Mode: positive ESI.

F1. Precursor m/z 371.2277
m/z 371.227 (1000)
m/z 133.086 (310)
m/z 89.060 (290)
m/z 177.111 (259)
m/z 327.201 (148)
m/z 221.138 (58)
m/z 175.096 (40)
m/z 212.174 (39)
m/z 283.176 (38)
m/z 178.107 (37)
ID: The ion is C16H35O9+. Class: Organooxygen compounds. tR 2.5 min.

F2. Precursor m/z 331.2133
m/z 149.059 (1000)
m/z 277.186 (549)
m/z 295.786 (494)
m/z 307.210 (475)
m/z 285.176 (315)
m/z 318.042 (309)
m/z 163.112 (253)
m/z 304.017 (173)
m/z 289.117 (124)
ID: No annotation. tR 3.4 min.

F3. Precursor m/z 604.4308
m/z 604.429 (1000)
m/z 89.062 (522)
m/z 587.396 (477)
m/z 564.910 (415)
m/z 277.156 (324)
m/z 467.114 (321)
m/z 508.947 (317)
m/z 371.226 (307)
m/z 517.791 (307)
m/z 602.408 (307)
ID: No annotation. tR 4.0 min.

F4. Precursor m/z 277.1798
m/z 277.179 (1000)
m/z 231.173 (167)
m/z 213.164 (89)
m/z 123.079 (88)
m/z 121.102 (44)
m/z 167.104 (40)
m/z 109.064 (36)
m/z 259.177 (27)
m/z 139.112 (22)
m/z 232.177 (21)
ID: Ion C17H25O3+, likely [M+H]+ of C17H24O3; structure open. tR 4.3 min.
Candidates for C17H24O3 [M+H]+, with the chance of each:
13-Keto-8(14)-Podocarpen-18-oic acid, CC1(C(=O)O)CCCC2(C)C3CCC(=O)C=C3CCC12 0.31
CC(C)=C1CC(C)(C(=O)O)C23CCCC12CC(=O)CC3 0.07
CC1(C(=O)O)CCC2C(CCC3=CC(=O)CCC32C)C1 0.03
not listed 0.59

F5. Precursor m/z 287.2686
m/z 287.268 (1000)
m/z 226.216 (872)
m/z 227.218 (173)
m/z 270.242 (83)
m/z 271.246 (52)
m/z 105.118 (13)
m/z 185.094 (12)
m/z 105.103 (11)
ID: Ion C16H35N2O2+, likely [M+H]+ of C16H34N2O2; structure open. tR 4.5 min.
Candidates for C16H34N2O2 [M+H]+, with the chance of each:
N-[2-(2-hydroxyethylamino)ethyl]dodecanamide, CCCCCCCCCCCC(=O)NCCNCCO 0.47
N-(2-aminoethyl)-N-(2-hydroxyethyl)dodecanamide, CCCCCCCCCCCC(=O)N(CCN)CCO 0.05
not listed 0.48

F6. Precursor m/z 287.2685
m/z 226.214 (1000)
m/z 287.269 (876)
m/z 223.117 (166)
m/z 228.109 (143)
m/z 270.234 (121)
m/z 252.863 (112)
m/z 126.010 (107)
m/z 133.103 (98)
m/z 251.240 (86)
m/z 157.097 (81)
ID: Assigned ions: 226.214 C14H28NO+, 133.103 C10H13+. Ion C16H35N2O2+, likely [M+H]+ of C16H34N2O2; structure open. tR 4.6 min.
Candidates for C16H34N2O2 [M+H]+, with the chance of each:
N-[2-(2-hydroxyethylamino)ethyl]dodecanamide, CCCCCCCCCCCC(=O)NCCNCCO 0.39
not listed 0.61

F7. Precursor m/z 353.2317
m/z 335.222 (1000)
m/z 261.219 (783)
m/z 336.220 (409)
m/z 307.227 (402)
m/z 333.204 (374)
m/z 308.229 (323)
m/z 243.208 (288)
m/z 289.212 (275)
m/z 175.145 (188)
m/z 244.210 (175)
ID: The ion is C20H33O5+. tR 4.6 min.

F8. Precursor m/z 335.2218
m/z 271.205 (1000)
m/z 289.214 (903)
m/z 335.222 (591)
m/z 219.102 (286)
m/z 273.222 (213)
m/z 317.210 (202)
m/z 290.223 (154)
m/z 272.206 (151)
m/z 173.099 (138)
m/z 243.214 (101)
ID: The ion is C20H31O4+. tR 4.7 min.

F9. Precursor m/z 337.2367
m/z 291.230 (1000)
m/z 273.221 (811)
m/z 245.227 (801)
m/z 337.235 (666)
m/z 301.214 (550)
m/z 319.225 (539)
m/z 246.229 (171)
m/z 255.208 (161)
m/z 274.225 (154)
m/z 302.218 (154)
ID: Assigned ions: 301.214 C20H29O2+, 291.230 C19H31O2+, 273.221 C19H29O+, 245.227 C18H29+. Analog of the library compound (C=CC1(C)CC(O)C2(CCC3C(C)(C(=O)O)CCCC3(C)C2=O)C1); mass difference +2.0157, +H2. Formula C20H32O4, [M+H]+. The link is tentative. tR 4.8 min.

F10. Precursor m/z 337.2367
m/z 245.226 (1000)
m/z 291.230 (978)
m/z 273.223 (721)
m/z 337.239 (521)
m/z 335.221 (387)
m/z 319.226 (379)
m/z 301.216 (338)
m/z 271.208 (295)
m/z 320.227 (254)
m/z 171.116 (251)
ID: Ion C20H33O4+, likely [M+H]+ of C20H32O4; structure open. tR 4.8 min.
Candidates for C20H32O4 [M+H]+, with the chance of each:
Dihydroagathic acid, C=C1CCC2C(C)(C(=O)O)CCCC2(C)C1CCC(C)CC(=O)O 0.29
not listed 0.71

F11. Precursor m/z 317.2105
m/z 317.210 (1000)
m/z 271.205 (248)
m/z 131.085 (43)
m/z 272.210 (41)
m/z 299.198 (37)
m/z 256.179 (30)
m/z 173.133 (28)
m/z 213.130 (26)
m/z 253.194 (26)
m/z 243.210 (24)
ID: Fragments: 299.198 C20H27O2+, 271.205 C19H27O+, 253.194 C19H25+, 243.210 C18H27+, 173.133 C13H17+, 131.085 C10H11+. The ion is C20H29O3+. tR 5.2 min.

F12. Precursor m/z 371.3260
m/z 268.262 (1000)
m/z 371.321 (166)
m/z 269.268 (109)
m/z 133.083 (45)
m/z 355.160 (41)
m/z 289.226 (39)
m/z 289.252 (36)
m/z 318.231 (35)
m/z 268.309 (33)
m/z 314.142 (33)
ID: The ion is C21H43N2O3+. tR 5.2 min.

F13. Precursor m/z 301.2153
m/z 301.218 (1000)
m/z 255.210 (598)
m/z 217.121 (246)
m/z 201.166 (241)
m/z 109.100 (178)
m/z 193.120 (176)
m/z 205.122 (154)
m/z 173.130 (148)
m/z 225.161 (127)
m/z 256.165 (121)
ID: The ion is C20H29O2+. tR 5.3 min.

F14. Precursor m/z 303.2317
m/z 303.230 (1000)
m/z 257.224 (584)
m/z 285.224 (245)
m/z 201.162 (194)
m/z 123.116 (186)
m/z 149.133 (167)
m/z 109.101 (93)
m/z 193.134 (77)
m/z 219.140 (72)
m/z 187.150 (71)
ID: The ion is C20H31O2+. tR 5.3 min.

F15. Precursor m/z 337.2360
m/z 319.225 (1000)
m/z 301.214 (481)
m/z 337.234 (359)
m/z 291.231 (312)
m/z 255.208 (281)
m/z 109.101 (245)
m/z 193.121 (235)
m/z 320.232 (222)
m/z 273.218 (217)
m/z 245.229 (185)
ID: Ion formula probably C20H33O4+. tR 5.4 min.

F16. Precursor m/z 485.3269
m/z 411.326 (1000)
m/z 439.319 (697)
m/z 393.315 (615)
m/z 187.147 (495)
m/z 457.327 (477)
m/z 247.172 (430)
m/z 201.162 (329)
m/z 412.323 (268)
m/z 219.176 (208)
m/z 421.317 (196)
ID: Assigned ions: 457.327 C29H45O4+, 439.319 C29H43O3+, 411.326 C28H43O2+, 393.315 C28H41O+, 201.162 C15H21+, 187.147 C14H19+. The ion is C30H45O5+. tR 5.5 min.

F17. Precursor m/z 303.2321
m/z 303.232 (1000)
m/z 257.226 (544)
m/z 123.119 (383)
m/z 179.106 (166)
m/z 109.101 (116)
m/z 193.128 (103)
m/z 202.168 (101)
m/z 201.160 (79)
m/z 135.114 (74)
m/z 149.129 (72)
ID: The ion is C20H31O2+. Class: Prenol lipids. tR 5.7 min.

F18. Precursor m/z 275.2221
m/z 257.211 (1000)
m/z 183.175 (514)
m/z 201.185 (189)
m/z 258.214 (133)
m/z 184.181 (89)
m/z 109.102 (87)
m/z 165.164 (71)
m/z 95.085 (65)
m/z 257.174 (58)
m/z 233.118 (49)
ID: [M+H]+ of MG 12:0, C15H30O4. tR 5.7 min.

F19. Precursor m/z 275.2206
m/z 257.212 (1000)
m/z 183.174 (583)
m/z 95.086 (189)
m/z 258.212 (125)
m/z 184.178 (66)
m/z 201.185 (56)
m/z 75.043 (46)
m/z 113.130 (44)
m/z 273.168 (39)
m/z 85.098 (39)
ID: [M+H]+ of MG 12:0, C15H30O4. tR 5.8 min.

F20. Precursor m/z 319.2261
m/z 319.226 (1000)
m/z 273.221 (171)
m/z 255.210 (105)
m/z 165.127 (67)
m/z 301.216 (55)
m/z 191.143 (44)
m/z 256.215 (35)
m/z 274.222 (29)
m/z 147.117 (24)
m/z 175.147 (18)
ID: The ion is C20H31O3+. tR 5.8 min.

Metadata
Organism or sample type: Homo sapiens
Acquired on: maXis
Preparation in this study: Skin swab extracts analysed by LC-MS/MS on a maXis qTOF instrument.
Material: skin swab extract
Dataset: skin swabs
Accession: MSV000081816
